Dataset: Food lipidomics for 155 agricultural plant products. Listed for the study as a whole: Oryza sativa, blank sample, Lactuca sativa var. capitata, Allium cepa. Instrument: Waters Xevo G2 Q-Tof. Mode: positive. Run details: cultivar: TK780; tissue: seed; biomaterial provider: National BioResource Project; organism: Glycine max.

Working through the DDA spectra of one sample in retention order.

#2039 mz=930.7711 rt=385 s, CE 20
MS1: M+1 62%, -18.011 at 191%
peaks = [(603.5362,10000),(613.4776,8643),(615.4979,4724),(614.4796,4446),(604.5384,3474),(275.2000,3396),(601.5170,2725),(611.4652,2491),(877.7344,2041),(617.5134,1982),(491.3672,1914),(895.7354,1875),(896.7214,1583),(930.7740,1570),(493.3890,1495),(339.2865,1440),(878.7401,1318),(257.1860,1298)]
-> Ion formula C57H104NO8+; adduct and structure open.
Fragment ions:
  930.7740: C57H104NO8+ (precursor)
  895.7354: C57H99O7+ loss of H2O + NH3
  878.7401: C53H100NO8+ loss of C4H4
  877.7344: C53H99NO8+•
  617.5134: C39H69O5+
  615.4979: C39H67O5+
  614.4796: C38H64NO5+
  603.5362: C39H71O4+
  601.5170: C39H69O4+
  493.3890: C30H53O5+
  491.3672: C37H47+
  275.2000: C18H27O2+

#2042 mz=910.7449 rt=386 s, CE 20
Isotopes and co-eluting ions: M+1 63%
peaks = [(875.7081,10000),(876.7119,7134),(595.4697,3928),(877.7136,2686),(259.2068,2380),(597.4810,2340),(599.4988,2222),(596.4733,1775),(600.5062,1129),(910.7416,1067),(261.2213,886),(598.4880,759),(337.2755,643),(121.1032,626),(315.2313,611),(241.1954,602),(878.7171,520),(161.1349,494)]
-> Ion formula C57H100NO7+; adduct and structure open. Likely class: Glycerolipids.
Fragment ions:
  910.7416: C57H100NO7+ (precursor)
  876.7119: C56H94NO6+ loss of CH6O
  875.7081: C57H95O6+ loss of H2O + NH3
  595.4697: C39H63O4+
  337.2755: C21H37O3+
  315.2313: C21H31O2+
  261.2213: C18H29O+
  259.2068: C18H27O+
  241.1954: C18H25+

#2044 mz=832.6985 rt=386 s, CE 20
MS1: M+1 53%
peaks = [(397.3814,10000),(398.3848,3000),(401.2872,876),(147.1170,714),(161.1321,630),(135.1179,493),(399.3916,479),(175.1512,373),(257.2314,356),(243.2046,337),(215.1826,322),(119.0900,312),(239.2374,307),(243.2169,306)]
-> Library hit: Sitoindoside I; C51H90O7; [M+NH4]+; C(CCCCCCCCCC)CCCCC(=O)OCC1OC(OC2CCC3(C)C(=CCC4C3CCC3(C)C(C(C)CCC(CC)C(C)C)CCC43)C2)C(O)C(O)C1O. The spectrum does not place double bonds or branches. Compound class: Lipids and lipid-like molecules / Steroids and steroid derivatives.
Fragment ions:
  401.2872: C22H41O6+
  397.3814: C29H49+
  239.2374: C16H31O+
  161.1321: C12H17+
  147.1170: C11H15+

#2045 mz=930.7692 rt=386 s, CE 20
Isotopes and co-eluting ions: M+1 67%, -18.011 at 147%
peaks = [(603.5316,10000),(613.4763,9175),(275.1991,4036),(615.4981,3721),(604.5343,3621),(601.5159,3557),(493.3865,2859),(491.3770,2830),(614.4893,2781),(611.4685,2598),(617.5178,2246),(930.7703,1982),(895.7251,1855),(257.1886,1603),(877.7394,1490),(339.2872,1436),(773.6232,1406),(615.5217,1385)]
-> Ion formula C57H104NO8+; adduct and structure open.
Fragment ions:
  930.7703: C57H104NO8+ (precursor)
  877.7394: C53H99NO8+•
  617.5178: C39H69O5+
  615.5217: C36H71O7+
  615.4981: C39H67O5+
  614.4893: C39H66O5+•
  603.5316: C39H71O4+
  601.5159: C39H69O4+
  493.3865: C30H53O5+
  491.3770: C33H49NO2+•
  275.1991: C18H27O2+
  257.1886: C18H25O+

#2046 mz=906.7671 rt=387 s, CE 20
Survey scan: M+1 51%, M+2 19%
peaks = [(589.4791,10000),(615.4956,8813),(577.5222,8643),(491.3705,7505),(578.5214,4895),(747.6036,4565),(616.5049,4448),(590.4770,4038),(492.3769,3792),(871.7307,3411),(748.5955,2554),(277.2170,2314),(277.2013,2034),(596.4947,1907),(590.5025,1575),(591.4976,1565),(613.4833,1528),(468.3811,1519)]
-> Ion formula C55H104NO8+; adduct and structure open. Likely class: Glycerolipids.
Fragment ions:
  747.6036: C45H81NO7+•
  616.5049: C39H68O5+•
  591.4976: C37H67O5+
  590.5025: C33H68NO7+
  590.4770: C36H64NO5+
  589.4791: C37H65O5+
  577.5222: C37H69O4+
  492.3769: C37H48+•
  277.2170: C18H29O2+
  277.2013: C14H29O5+

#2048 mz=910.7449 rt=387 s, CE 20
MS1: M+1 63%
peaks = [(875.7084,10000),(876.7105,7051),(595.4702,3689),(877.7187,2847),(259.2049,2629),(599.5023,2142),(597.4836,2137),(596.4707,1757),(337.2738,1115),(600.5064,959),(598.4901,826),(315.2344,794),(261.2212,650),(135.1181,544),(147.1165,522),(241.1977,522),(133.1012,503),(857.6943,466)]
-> Ion formula C57H100NO7+; adduct and structure open. Likely class: Glycerolipids.
Fragment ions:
  877.7187: C56H95NO6+•
  876.7105: C56H94NO6+ loss of CH6O
  875.7084: C57H95O6+ loss of H2O + NH3
  599.5023: C39H67O4+
  595.4702: C39H63O4+
  337.2738: C21H37O3+
  261.2212: C18H29O+
  259.2049: C18H27O+
  147.1165: C11H15+
  133.1012: C10H13+

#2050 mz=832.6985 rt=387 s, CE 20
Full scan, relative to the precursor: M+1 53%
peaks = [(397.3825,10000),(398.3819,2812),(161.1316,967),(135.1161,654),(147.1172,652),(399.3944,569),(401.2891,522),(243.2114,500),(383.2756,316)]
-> C51H90O7, seen as [M+NH4]+. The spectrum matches Sitoindoside I, CCCCCCCCCCCCCCCC(=O)OCC1OC(OC2CCC3(C)C(=CCC4C3CCC3(C)C(C(C)CCC(CC)C(C)C)CCC43)C2)C(O)C(O)C1O (MSI level 2). Chain isomers are possible. (Steroids and steroid derivatives).
Fragment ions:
  401.2891: C22H41O6+
  397.3825: C29H49+
  243.2114: C18H27+
  161.1316: C12H17+
  147.1172: C11H15+
  135.1161: C10H15+

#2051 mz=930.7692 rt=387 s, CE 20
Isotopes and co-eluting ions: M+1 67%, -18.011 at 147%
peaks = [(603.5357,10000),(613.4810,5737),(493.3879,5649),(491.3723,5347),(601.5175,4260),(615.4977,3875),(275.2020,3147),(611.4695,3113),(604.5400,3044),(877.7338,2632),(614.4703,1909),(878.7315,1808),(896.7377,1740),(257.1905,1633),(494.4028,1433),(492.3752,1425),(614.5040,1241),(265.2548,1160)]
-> Ion formula C57H104NO8+; adduct and structure open. Likely class: Glycerolipids.
Fragment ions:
  896.7377: C56H98NO7+ loss of CH6O
  878.7315: C57H98O6+•
  877.7338: C53H99NO8+•
  615.4977: C39H67O5+
  613.4810: C39H65O5+
  603.5357: C39H71O4+
  601.5175: C39H69O4+
  494.4028: C26H56NO7+
  493.3879: C30H53O5+
  491.3723: C30H51O5+
  275.2020: C18H27O2+
  257.1905: C18H25O+

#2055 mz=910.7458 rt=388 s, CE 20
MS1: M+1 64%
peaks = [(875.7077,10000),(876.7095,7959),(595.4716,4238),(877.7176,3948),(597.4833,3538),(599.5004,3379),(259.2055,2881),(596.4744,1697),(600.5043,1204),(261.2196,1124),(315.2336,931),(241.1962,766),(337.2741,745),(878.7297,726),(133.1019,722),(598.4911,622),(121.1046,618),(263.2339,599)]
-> Ion formula C57H100NO7+; adduct and structure open. Likely class: Glycerolipids.
Fragment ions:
  877.7176: C56H95NO6+•
  876.7095: C56H94NO6+ loss of CH6O
  875.7077: C57H95O6+ loss of H2O + NH3
  599.5004: C39H67O4+
  595.4716: C39H63O4+
  337.2741: C21H37O3+
  315.2336: C21H31O2+
  259.2055: C18H27O+
  241.1962: C18H25+
  133.1019: C10H13+

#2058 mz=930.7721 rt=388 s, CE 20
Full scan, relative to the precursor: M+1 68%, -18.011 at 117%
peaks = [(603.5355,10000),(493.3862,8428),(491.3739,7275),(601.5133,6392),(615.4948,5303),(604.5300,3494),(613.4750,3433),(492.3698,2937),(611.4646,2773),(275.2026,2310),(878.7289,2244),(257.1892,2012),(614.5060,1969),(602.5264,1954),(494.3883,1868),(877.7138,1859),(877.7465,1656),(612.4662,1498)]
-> Ion formula C57H104NO8+; adduct and structure open. Likely class: Glycerolipids.
Fragment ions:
  878.7289: C56H96NO6+ loss of CH8O2
  877.7465: C54H101O8+ loss of C3H3N
  615.4948: C39H67O5+
  604.5300: C38H70NO4+
  603.5355: C39H71O4+
  602.5264: C39H70O4+•
  493.3862: C30H53O5+
  492.3698: C29H50NO5+
  491.3739: C30H51O5+
  257.1892: C18H25O+

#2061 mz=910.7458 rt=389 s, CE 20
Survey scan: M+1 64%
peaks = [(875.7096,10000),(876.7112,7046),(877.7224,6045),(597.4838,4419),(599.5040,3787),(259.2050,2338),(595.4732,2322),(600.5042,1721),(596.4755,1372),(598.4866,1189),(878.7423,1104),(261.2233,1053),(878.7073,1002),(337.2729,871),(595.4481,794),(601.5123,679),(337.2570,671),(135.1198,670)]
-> Ion formula C57H100NO7+; adduct and structure open. Likely class: Glycerolipids.
Fragment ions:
  876.7112: C56H94NO6+ loss of CH6O
  875.7096: C57H95O6+ loss of H2O + NH3
  599.5040: C39H67O4+
  595.4732: C39H63O4+
  337.2729: C21H37O3+
  337.2570: C17H37O6+
  259.2050: C18H27O+

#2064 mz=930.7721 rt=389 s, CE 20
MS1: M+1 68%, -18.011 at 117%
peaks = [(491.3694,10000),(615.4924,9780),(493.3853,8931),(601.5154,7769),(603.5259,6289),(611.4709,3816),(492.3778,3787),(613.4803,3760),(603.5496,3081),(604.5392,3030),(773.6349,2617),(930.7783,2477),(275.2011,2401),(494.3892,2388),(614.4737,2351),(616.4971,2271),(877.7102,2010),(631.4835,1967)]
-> Ion formula C57H104NO8+; adduct and structure open. Likely class: Glycerolipids.
Fragment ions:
  930.7783: C57H104NO8+ (precursor)
  631.4835: C38H65NO6+•
  613.4803: C39H65O5+
  604.5392: C39H72O4+•
  603.5259: C38H69NO4+•
  601.5154: C39H69O4+
  493.3853: C37H49+
  491.3694: C37H47+
  275.2011: C18H27O2+
